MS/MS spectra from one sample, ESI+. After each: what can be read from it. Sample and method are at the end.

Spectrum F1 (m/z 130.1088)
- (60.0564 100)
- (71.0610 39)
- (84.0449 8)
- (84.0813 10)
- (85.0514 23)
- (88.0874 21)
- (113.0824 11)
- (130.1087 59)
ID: C4H12N5+; most likely C4H11N5 as [M+H]+. No structure assigned. Likely class: Organonitrogen compounds. It comes off at 0.3 min.
Annotated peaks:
130.1087 C4H12N5+ (precursor)
113.0824 C4H9N4+
88.0874 C3H10N3+
71.0610 C3H7N2+

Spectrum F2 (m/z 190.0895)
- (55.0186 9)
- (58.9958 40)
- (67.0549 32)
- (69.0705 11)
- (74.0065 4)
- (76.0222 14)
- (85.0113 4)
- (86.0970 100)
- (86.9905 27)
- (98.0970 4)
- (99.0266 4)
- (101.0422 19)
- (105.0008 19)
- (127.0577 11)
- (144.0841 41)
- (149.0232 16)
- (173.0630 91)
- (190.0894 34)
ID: C8H16NO2S+; most likely C8H15NO2S as [M+H]+. No structure assigned. Likely class: Carboxylic acids and derivatives. It comes off at 2.0 min.
Annotated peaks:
190.0894 C8H16NO2S+ (precursor)
173.0630 C8H13O2S+
144.0841 C7H14NS+
127.0577 C7H11S+
105.0008 C3H5O2S+
101.0422 C5H9S+
86.9905 C3H3OS+
86.0970 C5H12N+
85.0113 C4H5S+
76.0222 C2H6NS+
69.0705 C5H9+
67.0549 C5H7+
58.9958 C2H3S+
55.0186 C3H3O+
Candidates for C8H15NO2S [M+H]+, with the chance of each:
2-(2-methylpropyl)-1,3-thiazolidine-4-carboxylic acid, CC(C)CC1NC(C(=O)O)CS1 0.35
2-butyl-1,3-thiazolidine-4-carboxylic acid, CCCCC1NC(C(=O)O)CS1 0.17
2-butan-2-yl-1,3-thiazolidine-4-carboxylic acid, CCC(C)C1NC(C(=O)O)CS1 0.03
not listed 0.45

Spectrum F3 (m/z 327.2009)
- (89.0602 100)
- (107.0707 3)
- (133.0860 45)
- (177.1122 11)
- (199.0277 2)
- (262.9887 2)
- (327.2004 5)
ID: The ion is C14H31O8+. Likely class: Organooxygen compounds. It comes off at 2.3 min.
Annotated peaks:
327.2004 C14H31O8+ (precursor)
177.1122 C8H17O4+
133.0860 C6H13O3+
89.0602 C4H9O2+

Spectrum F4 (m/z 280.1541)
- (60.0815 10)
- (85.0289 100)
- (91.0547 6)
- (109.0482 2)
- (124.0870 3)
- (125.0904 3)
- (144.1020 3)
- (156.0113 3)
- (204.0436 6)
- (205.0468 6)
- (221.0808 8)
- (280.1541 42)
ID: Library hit: Phenylacetyl-carnitine; C15H22NO4; [M]+; O=C(O)CC(C[N+](C)(C)C)OC(=O)Cc1ccccc1. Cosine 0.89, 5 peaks. It comes off at 2.3 min.
Annotated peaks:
280.1541 C15H22NO4+ (precursor)
221.0808 C12H13O4+ from *CC(CC(=O)O)OC(=O)Cc1ccccc1
144.1020 C7H14NO2+
91.0547 C7H7+ benzyl/tropylium
85.0289 C4H5O2+ acylcarnitine marker
60.0815 C3H10N+ protonated trimethylamine

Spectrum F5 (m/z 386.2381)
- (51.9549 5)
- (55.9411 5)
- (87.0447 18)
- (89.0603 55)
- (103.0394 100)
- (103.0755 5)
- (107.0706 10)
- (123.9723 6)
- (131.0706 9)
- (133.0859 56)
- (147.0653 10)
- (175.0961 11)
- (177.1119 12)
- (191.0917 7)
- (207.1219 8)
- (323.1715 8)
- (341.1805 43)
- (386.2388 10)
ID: C16H36NO9+; most likely C16H32O9 as [M+NH4]+. No structure assigned. It comes off at 2.4 min.
Annotated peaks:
386.2388 C16H36NO9+ (precursor)
341.1805 C14H29O9+
323.1715 C14H27O8+
191.0917 C8H15O5+
177.1119 C8H17O4+
175.0961 C8H15O4+
147.0653 C6H11O4+
133.0859 C6H13O3+
131.0706 C6H11O3+
107.0706 C4H11O3+
103.0755 C5H11O2+
103.0394 C4H7O3+
89.0603 C4H9O2+
87.0447 C4H7O2+
Candidates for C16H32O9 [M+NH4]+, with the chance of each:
CCOC(=O)COCCOCCOCCOCCOCCOCCO 0.14
not listed 0.86

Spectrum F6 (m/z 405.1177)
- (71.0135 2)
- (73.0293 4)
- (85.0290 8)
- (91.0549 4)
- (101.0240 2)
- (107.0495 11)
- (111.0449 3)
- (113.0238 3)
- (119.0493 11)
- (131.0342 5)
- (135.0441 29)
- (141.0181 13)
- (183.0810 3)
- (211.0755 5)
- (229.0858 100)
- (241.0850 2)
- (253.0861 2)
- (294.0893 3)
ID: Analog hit: E-Resveratroloside | OCC1OC(Oc2ccc(C=Cc3cc(O)cc(O)c3)cc2)C(O)C(O)C1O | [M+H]+ | delta +13.9793 | +O -H2. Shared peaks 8, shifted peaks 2. So [M+H]+ of C20H20O9. Probably CH2 oxidized to a carbonyl; the site is not known. The link is tentative. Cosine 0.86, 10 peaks. It comes off at 2.8 min.
Annotated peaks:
229.0858 C14H13O3+
211.0755 C14H11O2+
183.0810 C13H11O+
141.0181 C6H5O4+
135.0441 C8H7O2+
119.0493 C8H7O+
107.0495 C7H7O+
91.0549 C7H7+
85.0290 C4H5O2+

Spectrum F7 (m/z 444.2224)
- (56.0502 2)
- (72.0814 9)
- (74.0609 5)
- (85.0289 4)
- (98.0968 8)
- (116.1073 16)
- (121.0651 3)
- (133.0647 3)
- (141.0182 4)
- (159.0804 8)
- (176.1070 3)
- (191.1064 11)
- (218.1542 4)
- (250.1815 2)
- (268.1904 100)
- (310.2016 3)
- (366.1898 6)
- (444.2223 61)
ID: C21H34NO9+; most likely C21H33NO9 as [M+H]+. No structure assigned. It comes off at 2.8 min.
Annotated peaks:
444.2223 C21H34NO9+ (precursor)
268.1904 C15H26NO3+
191.1064 C12H15O2+
159.0804 C11H11O+
116.1073 C6H14NO+
98.0968 C6H12N+
85.0289 C4H5O2+
74.0609 C3H8NO+
72.0814 C4H10N+
Candidates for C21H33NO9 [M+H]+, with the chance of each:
COCCc1ccc(OCC(CNC(C)C)OC2OC(C(=O)O)C(O)C(O)C2O)cc1 (in silico) 0.22
not listed 0.78

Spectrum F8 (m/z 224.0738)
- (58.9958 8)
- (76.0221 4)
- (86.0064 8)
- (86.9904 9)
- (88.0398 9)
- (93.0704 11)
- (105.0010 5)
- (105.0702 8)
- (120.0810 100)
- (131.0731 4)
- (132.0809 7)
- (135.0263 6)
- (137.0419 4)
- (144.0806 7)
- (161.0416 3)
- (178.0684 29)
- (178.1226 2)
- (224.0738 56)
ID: C11H14NO2S+; most likely C11H13NO2S as [M+H]+. No structure assigned. It comes off at 2.8 min.
Annotated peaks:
224.0738 C11H14NO2S+ (precursor)
178.0684 C10H12NS+
144.0806 C10H10N+
135.0263 C8H7S+
132.0809 C9H10N+
120.0810 C8H10N+
105.0702 C8H9+
105.0010 C3H5O2S+
93.0704 C7H9+
88.0398 C3H6NO2+
86.9904 C3H3OS+
86.0064 C3H4NS+
76.0221 C2H6NS+
58.9958 C2H3S+
Candidates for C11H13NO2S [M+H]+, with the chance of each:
2-(4-methylphenyl)-1,3-thiazolidine-4-carboxylic acid, Cc1ccc(C2NC(C(=O)O)CS2)cc1 0.40
2-(2-methylphenyl)-1,3-thiazolidine-4-carboxylic acid, Cc1ccccc1C1NC(C(=O)O)CS1 0.05
2-(3-methylphenyl)-1,3-thiazolidine-4-carboxylic acid, Cc1cccc(C2NC(C(=O)O)CS2)c1 0.05
not listed 0.50

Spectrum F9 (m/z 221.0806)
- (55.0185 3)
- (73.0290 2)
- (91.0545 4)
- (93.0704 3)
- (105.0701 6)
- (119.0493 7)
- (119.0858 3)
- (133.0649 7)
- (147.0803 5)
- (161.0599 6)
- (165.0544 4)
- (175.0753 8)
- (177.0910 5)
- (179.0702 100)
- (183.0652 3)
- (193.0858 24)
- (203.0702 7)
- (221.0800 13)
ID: The ion is C12H13O4+. It comes off at 3.1 min.
Annotated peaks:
221.0800 C12H13O4+ (precursor)
203.0702 C12H11O3+
193.0858 C11H13O3+
179.0702 C10H11O3+
177.0910 C11H13O2+
175.0753 C11H11O2+
165.0544 C9H9O3+
161.0599 C10H9O2+
147.0803 C10H11O+
133.0649 C9H9O+
119.0493 C8H7O+
105.0701 C8H9+
91.0545 C7H7+
Candidates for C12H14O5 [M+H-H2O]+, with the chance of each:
3-carboxy-4-methyl-5-propylene-2-furanpropanoic acid, CC=Cc1oc(CCC(=O)O)c(C(=O)O)c1C 0.27
3,4-dimethyl-5-carboxyethyl-2-furanacrylic acid, Cc1c(C=CC(=O)O)oc(CCC(=O)O)c1C 0.05
not listed 0.68

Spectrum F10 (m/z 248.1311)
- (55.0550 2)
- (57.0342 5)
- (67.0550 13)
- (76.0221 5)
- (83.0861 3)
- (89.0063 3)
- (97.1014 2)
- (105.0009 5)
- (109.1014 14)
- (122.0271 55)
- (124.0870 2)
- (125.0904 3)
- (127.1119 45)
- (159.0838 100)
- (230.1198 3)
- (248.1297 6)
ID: C11H22NO3S+; most likely C11H21NO3S as [M+H]+. No structure assigned. It comes off at 3.1 min.
Annotated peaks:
248.1297 C11H22NO3S+ (precursor)
159.0838 C8H15OS+
127.1119 C8H15O+
122.0271 C3H8NO2S+
109.1014 C8H13+
105.0009 C3H5O2S+
76.0221 C2H6NS+
67.0550 C5H7+
57.0342 C3H5O+
Candidates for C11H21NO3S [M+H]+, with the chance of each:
CCCCCC(=O)CCSCC(N)C(=O)O (in silico) 0.10
not listed 0.90

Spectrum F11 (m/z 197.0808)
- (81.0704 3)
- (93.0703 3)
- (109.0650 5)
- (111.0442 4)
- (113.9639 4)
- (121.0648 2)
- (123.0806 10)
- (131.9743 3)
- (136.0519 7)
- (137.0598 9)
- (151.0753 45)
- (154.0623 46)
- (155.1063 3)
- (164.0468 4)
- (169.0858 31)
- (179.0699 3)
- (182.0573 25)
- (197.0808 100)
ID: C10H13O4+; most likely C10H12O4 as [M+H]+. No structure assigned. It comes off at 3.3 min.
Annotated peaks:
197.0808 C10H13O4+ (precursor)
182.0573 C9H10O4+•
179.0699 C10H11O3+
169.0858 C9H13O3+
154.0623 C8H10O3+•
151.0753 C9H11O2+
137.0598 C8H9O2+
136.0519 C8H8O2+•
123.0806 C8H11O+
121.0648 C8H9O+
111.0442 C6H7O2+
109.0650 C7H9O+
93.0703 C7H9+
81.0704 C6H9+
Candidates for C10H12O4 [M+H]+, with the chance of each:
2,6-dimethoxy-3,5-dimethylcyclohexa-2,5-diene-1,4-dione, COC1=C(C)C(=O)C(C)=C(OC)C1=O 0.07
Aurantiogliocladin, COC1=C(OC)C(=O)C(C)=C(C)C1=O 0.05
4,5-dimethoxy-3,6-dimethylcyclohexa-3,5-diene-1,2-dione, COC1=C(C)C(=O)C(=O)C(C)=C1OC 0.04
not listed 0.84

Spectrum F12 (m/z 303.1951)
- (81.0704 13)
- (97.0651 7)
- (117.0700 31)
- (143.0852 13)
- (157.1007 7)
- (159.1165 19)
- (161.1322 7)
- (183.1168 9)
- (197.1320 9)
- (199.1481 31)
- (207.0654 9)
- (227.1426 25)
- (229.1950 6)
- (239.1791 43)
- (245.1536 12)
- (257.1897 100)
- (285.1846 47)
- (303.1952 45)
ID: The ion is C19H27O3+. It comes off at 3.6 min.
Annotated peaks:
303.1952 C19H27O3+ (precursor)
257.1897 C18H25O+
245.1536 C16H21O2+
239.1791 C18H23+
229.1950 C17H25+
227.1426 C16H19O+
199.1481 C15H19+
197.1320 C15H17+
183.1168 C14H15+
161.1322 C12H17+
159.1165 C12H15+
157.1007 C12H13+
143.0852 C11H11+
117.0700 C9H9+
97.0651 C6H9O+
81.0704 C6H9+

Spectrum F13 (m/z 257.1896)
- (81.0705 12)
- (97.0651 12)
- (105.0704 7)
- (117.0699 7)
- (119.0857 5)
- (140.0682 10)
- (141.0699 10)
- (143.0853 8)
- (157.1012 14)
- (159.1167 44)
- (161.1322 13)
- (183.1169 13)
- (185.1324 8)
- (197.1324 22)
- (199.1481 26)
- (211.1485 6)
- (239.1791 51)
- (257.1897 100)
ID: The ion is C18H25O+. Possibly an in-source product of F12. It comes off at 3.6 min.
Annotated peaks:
257.1897 C18H25O+ (precursor)
239.1791 C18H23+
211.1485 C16H19+
199.1481 C15H19+
197.1324 C15H17+
185.1324 C14H17+
183.1169 C14H15+
161.1322 C12H17+
159.1167 C12H15+
157.1012 C12H13+
143.0853 C11H11+
141.0699 C11H9+
119.0857 C9H11+
117.0699 C9H9+
105.0704 C8H9+
97.0651 C6H9O+
81.0705 C6H9+

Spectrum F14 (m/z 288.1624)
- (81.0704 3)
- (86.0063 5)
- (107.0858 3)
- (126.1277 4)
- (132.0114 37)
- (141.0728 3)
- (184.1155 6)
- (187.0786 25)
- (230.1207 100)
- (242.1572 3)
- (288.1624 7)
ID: C14H26NO3S+; most likely C14H25NO3S as [M+H]+. No structure assigned. It comes off at 3.7 min.
Annotated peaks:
288.1624 C14H26NO3S+ (precursor)
230.1207 C11H20NO2S+
187.0786 C9H15O2S+
184.1155 C10H18NS+
132.0114 C4H6NO2S+
86.0063 C3H4NS+

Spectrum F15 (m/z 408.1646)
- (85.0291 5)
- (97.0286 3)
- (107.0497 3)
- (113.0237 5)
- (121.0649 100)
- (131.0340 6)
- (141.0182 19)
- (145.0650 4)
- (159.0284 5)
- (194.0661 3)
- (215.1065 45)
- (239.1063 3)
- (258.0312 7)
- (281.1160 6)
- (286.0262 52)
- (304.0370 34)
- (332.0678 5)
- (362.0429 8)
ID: C20H26NO8+; most likely C20H22O8 as [M+NH4]+. No structure assigned. It comes off at 3.7 min.
Annotated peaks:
215.1065 C14H15O2+
159.0284 C6H7O5+
141.0182 C6H5O4+
131.0340 C5H7O4+
121.0649 C8H9O+
113.0237 C5H5O3+
85.0291 C4H5O2+
Candidates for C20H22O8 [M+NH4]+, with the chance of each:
O=C(O)C1OC(Oc2ccc(CCc3cccc(O)c3)cc2)C(O)C(O)C1O (in silico) 0.15
not listed 0.85

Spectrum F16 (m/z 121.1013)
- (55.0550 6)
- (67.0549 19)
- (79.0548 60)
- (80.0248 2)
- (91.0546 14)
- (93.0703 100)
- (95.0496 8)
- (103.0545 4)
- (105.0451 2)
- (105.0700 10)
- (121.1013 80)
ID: The ion is C9H13+. It comes off at 3.8 min.
Annotated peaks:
121.1013 C9H13+ (precursor)
105.0700 C8H9+
93.0703 C7H9+
91.0546 C7H7+
79.0548 C6H7+
67.0549 C5H7+
55.0550 C4H7+
Candidates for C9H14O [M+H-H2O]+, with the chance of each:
cyclonona-2,6-dien-1-ol, OC1C=CCCC=CCC1 0.05
nona-3,5,7-trien-2-ol, CC=CC=CC=CC(C)O 0.03
not listed 0.92

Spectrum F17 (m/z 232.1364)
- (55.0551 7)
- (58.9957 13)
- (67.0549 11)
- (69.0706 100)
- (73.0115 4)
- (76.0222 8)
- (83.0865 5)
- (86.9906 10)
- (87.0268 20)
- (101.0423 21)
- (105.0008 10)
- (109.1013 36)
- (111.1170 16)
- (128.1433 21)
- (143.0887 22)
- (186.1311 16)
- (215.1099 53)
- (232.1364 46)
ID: C11H22NO2S+; most likely C11H21NO2S as [M+H]+. No structure assigned. It comes off at 3.8 min.
Annotated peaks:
232.1364 C11H22NO2S+ (precursor)
215.1099 C11H19O2S+
186.1311 C10H20NS+
143.0887 C8H15S+
128.1433 C8H18N+
111.1170 C8H15+
109.1013 C8H13+
105.0008 C3H5O2S+
101.0423 C5H9S+
87.0268 C4H7S+
86.9906 C3H3OS+
83.0865 C6H11+
76.0222 C2H6NS+
69.0706 C5H9+
67.0549 C5H7+
58.9957 C2H3S+
55.0551 C4H7+
Candidates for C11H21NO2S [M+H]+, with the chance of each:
2-heptan-3-yl-1,3-thiazolidine-4-carboxylic acid, CCCCC(CC)C1NC(C(=O)O)CS1 0.29
2-heptyl-1,3-thiazolidine-4-carboxylic acid, CCCCCCCC1NC(C(=O)O)CS1 0.18
CCCCCC(C)C1NC(C(=O)O)CS1 (in silico) 0.03
not listed 0.50

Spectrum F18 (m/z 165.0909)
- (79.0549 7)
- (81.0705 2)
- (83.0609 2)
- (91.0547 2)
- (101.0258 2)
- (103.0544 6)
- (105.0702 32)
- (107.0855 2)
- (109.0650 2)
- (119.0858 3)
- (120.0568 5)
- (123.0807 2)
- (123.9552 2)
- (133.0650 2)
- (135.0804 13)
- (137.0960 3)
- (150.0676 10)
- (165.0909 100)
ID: The ion is C10H13O2+. Possibly formed in the source. It comes off at 3.9 min.
Annotated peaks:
165.0909 C10H13O2+ (precursor)
150.0676 C9H10O2+•
137.0960 C9H13O+
135.0804 C9H11O+
133.0650 C9H9O+
123.0807 C8H11O+
120.0568 C8H8O+•
119.0858 C9H11+
109.0650 C7H9O+
107.0855 C8H11+
105.0702 C8H9+
103.0544 C8H7+
91.0547 C7H7+
81.0705 C6H9+
79.0549 C6H7+

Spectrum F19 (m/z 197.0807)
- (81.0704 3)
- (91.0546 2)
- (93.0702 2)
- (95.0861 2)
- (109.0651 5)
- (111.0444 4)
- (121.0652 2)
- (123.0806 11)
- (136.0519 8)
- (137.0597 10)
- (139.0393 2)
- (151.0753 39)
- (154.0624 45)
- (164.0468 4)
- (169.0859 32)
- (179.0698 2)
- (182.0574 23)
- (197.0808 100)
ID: C10H13O4+; most likely C10H12O4 as [M+H]+. No structure assigned. It comes off at 4.0 min.
Annotated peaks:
197.0808 C10H13O4+ (precursor)
182.0574 C9H10O4+•
179.0698 C10H11O3+
169.0859 C9H13O3+
154.0624 C8H10O3+•
151.0753 C9H11O2+
137.0597 C8H9O2+
136.0519 C8H8O2+•
123.0806 C8H11O+
121.0652 C8H9O+
111.0444 C6H7O2+
109.0651 C7H9O+
95.0861 C7H11+
93.0702 C7H9+
91.0546 C7H7+
81.0704 C6H9+
Candidates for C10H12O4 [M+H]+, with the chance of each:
2,6-dimethoxy-3,5-dimethylcyclohexa-2,5-diene-1,4-dione, COC1=C(C)C(=O)C(C)=C(OC)C1=O 0.07
Aurantiogliocladin, COC1=C(OC)C(=O)C(C)=C(C)C1=O 0.05
4,5-dimethoxy-3,6-dimethylcyclohexa-3,5-diene-1,2-dione, COC1=C(C)C(=O)C(=O)C(C)=C1OC 0.04
not listed 0.84

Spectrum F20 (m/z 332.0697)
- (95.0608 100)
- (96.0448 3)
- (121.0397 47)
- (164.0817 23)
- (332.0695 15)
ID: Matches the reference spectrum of Piroxicam. Formula C15H13N3O4S, ion [M+H]+, structure CN1C(C(O)=Nc2ccccn2)=C(O)c2ccccc2S1(=O)=O. Could also be COC(=O)Nc1nc2ccc(S(=O)(=O)c3ccccc3)cc2[nH]1. It comes off at 4.2 min.
Annotated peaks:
332.0695 C15H14N3O4S+ (precursor)
164.0817 C8H10N3O+
121.0397 C6H5N2O+
96.0448 C5H6NO+
95.0608 C5H7N2+

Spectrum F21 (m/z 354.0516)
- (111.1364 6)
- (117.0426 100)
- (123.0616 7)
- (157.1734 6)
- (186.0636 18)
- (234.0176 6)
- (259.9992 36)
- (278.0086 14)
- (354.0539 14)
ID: C15H13N3O4S, seen as [M+Na]+; assigned to Piroxicam, CN1C(C(=O)Nc2ccccn2)=C(O)c2ccccc2S1(=O)=O. It comes off at 4.2 min.
Annotated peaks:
354.0539 C15H13N3NaO4S+ (precursor)
259.9992 C10H7NNaO4S+
186.0636 C8H9N3NaO+
117.0426 C5H6N2Na+
Candidates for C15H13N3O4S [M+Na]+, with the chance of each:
Piroxicam, CN1C(C(=O)Nc2ccccn2)=C(O)c2ccccc2S1(=O)=O 0.92
not listed 0.08

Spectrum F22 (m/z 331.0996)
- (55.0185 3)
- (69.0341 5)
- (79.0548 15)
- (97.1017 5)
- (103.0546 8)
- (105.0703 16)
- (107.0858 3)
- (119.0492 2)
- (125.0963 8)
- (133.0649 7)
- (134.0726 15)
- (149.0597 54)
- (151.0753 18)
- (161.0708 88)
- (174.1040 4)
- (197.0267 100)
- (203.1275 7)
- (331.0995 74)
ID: 4,4'-Sulfonylbis[2-(prop-2-en-1-yl)phenol], C=CCc1cc(S(=O)(=O)c2ccc(O)c(CC=C)c2)ccc1O or a close isomer (C18H18O4S, [M+H]+). It comes off at 4.3 min.
Annotated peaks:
331.0995 C18H19O4S+ (precursor)
197.0267 C9H9O3S+
151.0753 C9H11O2+
149.0597 C9H9O2+
134.0726 C9H10O+•
133.0649 C9H9O+
125.0963 C8H13O+
105.0703 C8H9+
103.0546 C8H7+
97.1017 C7H13+
79.0548 C6H7+
69.0341 C4H5O+
Candidates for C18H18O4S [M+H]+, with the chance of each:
4,4'-Sulfonylbis[2-(prop-2-en-1-yl)phenol], C=CCc1cc(S(=O)(=O)c2ccc(O)c(CC=C)c2)ccc1O 0.38
1-prop-2-enoxy-4-(4-prop-2-enoxyphenyl)sulfonylbenzene, C=CCOc1ccc(S(=O)(=O)c2ccc(OCC=C)cc2)cc1 0.12
not listed 0.50

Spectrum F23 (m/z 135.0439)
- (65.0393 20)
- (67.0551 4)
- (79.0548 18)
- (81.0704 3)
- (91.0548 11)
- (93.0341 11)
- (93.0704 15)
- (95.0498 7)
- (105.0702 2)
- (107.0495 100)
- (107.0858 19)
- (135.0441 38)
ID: The ion is C8H7O2+. It comes off at 4.4 min.
Annotated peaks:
135.0441 C8H7O2+ (precursor)
107.0495 C7H7O+
93.0341 C6H5O+
91.0548 C7H7+
79.0548 C6H7+
65.0393 C5H5+

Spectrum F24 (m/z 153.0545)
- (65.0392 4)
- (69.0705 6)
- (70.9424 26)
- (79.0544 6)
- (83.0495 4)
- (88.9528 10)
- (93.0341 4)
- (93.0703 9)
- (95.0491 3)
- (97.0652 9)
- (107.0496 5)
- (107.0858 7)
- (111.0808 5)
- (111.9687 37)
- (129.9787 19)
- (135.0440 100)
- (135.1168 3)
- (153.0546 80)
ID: C8H9O3+; most likely C8H8O3 as [M+H]+. No structure assigned. It comes off at 4.5 min.
Annotated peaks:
153.0546 C8H9O3+ (precursor)
135.0440 C8H7O2+
107.0496 C7H7O+
97.0652 C6H9O+
93.0341 C6H5O+
79.0544 C6H7+
69.0705 C5H9+
65.0392 C5H5+
Candidates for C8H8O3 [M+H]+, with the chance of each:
2',3'-Dihydroxyacetophenone, CC(=O)c1cccc(O)c1O 0.05
5-Methylsalicylic acid, Cc1ccc(O)c(C(=O)O)c1 0.04
4-Methylsalicylic acid, Cc1ccc(C(=O)O)c(O)c1 0.04
not listed 0.87

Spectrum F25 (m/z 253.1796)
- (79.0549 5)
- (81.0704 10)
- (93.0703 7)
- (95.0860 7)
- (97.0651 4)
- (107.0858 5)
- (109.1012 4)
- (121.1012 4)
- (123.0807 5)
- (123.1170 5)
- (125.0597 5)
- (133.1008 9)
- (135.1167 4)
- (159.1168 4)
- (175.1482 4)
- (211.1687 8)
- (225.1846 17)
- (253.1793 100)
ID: The ion is C15H25O3+. It comes off at 4.6 min.
Annotated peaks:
253.1793 C15H25O3+ (precursor)
225.1846 C14H25O2+
175.1482 C13H19+
159.1168 C12H15+
135.1167 C10H15+
133.1008 C10H13+
125.0597 C7H9O2+
123.1170 C9H15+
123.0807 C8H11O+
121.1012 C9H13+
109.1012 C8H13+
107.0858 C8H11+
97.0651 C6H9O+
95.0860 C7H11+
93.0703 C7H9+
81.0704 C6H9+
79.0549 C6H7+

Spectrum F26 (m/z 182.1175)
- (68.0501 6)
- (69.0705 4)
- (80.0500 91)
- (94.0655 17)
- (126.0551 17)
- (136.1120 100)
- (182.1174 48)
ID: C10H16NO2+; most likely C10H15NO2 as [M+H]+. No structure assigned. It comes off at 4.7 min.
Annotated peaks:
182.1174 C10H16NO2+ (precursor)
136.1120 C9H14N+
126.0551 C6H8NO2+
94.0655 C6H8N+
80.0500 C5H6N+
68.0501 C4H6N+
Candidates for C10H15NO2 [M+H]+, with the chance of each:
4-methyl-2-(1h-pyrrol-1-yl)pentanoic acid, CC(C)CC(C(=O)O)n1cccc1 0.24
3-methyl-2-pyrrol-1-ylpentanoic acid, CCC(C)C(C(=O)O)n1cccc1 0.06
not listed 0.70

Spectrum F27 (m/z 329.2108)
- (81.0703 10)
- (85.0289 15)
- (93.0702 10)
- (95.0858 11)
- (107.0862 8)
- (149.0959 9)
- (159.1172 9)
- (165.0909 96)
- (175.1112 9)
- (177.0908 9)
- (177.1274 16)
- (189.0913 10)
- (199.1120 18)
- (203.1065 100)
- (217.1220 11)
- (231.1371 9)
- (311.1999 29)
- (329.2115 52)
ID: The ion is C21H29O3+. It comes off at 4.7 min.
Annotated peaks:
329.2115 C21H29O3+ (precursor)
217.1220 C14H17O2+
203.1065 C13H15O2+
199.1120 C14H15O+
189.0913 C12H13O2+
177.1274 C12H17O+
177.0908 C11H13O2+
175.1112 C12H15O+
165.0909 C10H13O2+
159.1172 C12H15+
149.0959 C10H13O+
107.0862 C8H11+
95.0858 C7H11+
93.0702 C7H9+
85.0289 C4H5O2+
81.0703 C6H9+
Candidates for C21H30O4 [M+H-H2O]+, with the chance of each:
7'-carboxy-alpha-tocotrienol, CC(=CCCC1(C)CCc2c(C)c(O)c(C)c(C)c2O1)CCC(=O)O 0.24
CCOC(=O)C(C)=CCCC1(C)CCc2c(C)c(O)c(C)c(C)c2O1 0.07
not listed 0.69

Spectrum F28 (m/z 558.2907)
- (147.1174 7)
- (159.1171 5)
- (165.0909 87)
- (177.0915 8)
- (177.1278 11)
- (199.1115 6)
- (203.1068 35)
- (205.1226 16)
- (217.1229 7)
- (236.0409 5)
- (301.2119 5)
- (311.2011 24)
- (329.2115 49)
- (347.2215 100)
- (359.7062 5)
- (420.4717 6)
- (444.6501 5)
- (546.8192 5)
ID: C27H44NO11+; most likely C27H40O11 as [M+NH4]+. No structure assigned. It comes off at 4.7 min.
Annotated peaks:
347.2215 C21H31O4+
329.2115 C21H29O3+
236.0409 C7H10NO8+
217.1229 C14H17O2+
205.1226 C13H17O2+
203.1068 C13H15O2+
199.1115 C14H15O+
177.1278 C12H17O+
177.0915 C11H13O2+
165.0909 C10H13O2+
159.1171 C12H15+
147.1174 C11H15+

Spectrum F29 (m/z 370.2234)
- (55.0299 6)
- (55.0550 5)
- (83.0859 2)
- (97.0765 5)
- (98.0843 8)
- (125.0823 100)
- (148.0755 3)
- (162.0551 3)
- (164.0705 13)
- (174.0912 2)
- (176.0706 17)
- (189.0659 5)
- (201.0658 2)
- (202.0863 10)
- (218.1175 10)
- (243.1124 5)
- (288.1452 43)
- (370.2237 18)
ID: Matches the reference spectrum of Cilostazol. Formula C20H27N5O2, ion [M+H]+, structure O=C1CCc2cc(OCCCCc3nnnn3C3CCCCC3)ccc2N1. It comes off at 4.8 min.
Annotated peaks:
370.2237 C20H28N5O2+ (precursor)
288.1452 C14H18N5O2+ from *n1nnnc1CCCCOc1ccc2c(c1)CCC(=O)N2
218.1175 C13H16NO2+ from *CCCCOc1ccc2c(c1)CCC(=O)N2
202.0863 C12H12NO2+
201.0658 C11H9N2O2+
189.0659 C10H9N2O2+
176.0706 C10H10NO2+ from *COc1ccc2c(c1)CCC(=O)N2
174.0912 C11H12NO+
164.0705 C9H10NO2+ from *Oc1ccc2c(c1)CCC(=O)N2
162.0551 C9H8NO2+ from *Oc1ccc2c(c1)CCC(=O)N2
148.0755 C9H10NO+ from *c1ccc2c(c1)CCC(=O)N2
125.0823 C5H9N4+
97.0765 C5H9N2+
83.0859 C6H11+ from *C1CCCCC1
55.0550 C4H7+
55.0299 C2H3N2+

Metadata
Species: Homo sapiens
Acquired on: Q Exactive
Sample metadata: clinical group: healthy; extract: methanol-water (4:1); method: C18 reverse phase, positive mode, Q Exactive; material: blood plasma
Study: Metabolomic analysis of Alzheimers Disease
Keywords: Alzheimer's, Plasma, CSF
